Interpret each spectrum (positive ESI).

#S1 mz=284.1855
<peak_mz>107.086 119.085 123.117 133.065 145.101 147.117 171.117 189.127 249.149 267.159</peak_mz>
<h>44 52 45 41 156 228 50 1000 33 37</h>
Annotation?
Composition C15H26NO4+; not identified further. Observed at 475 s.

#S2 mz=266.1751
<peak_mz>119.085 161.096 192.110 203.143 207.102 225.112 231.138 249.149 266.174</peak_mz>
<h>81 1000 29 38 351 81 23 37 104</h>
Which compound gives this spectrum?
Fragment formulas: 207.102 C12H15O3+, 161.096 C11H13O+, 119.085 C9H11+. Composition C15H24NO3+; not identified further. Observed at 471 s.

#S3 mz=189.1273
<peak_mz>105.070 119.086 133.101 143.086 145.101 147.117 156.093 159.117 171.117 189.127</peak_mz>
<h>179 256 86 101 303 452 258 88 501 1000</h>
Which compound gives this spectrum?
Assigned ions: 171.117 C13H15+, 147.117 C11H15+. Composition C13H17O+; not identified further. May be an in-source fragment of S1. Observed at 475 s.

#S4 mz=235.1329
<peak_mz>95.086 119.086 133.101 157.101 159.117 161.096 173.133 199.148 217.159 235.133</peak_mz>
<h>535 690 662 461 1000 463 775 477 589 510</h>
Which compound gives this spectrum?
Composition C14H19O3+; not identified further. Observed at 469 s.

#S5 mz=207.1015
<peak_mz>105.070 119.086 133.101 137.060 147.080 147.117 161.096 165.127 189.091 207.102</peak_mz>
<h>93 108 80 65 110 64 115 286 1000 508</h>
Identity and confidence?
Composition C12H15O3+; not identified further. May be an in-source fragment of S2. Observed at 472 s.

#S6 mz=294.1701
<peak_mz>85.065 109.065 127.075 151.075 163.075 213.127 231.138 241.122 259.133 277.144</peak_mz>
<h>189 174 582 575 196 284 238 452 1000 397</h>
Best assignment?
Likely formula C16H20O4 ([M+NH4]+, ion C16H24NO4+). Observed at 471 s.
Ranked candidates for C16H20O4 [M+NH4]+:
CC(=CCC1=C(C)C(=O)C(C)=C(C)C1=O)CCC(=O)O, p=41%
CC1=C(C)C(=O)C(CCC2(C)CCC(=O)O2)=C(C)C1=O, p=23%
CC(C=CC=CC(=O)O)=CC(C)C1CC=C(C)C(=O)O1, p=3%
not listed, p=33%

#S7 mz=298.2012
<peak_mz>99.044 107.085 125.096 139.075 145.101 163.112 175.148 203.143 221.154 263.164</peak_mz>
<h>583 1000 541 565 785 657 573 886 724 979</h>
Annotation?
Composition C16H28NO4+; not identified further. Observed at 474 s.

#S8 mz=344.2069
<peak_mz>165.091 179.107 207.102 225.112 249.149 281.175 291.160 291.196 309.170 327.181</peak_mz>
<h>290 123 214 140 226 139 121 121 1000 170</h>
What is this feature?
Likely formula C17H26O6 ([M+NH4]+, ion C17H30NO6+). Observed at 468 s.

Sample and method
Source given for the study: environmental samples
MS platform: Q Exactive
Study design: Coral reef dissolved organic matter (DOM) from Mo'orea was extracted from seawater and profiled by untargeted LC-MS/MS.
Material: seawater DOM (PPL extract)
Setting: coral reef, Mo'orea
Method: Q Exactive LC-MS/MS, PPL extract
Data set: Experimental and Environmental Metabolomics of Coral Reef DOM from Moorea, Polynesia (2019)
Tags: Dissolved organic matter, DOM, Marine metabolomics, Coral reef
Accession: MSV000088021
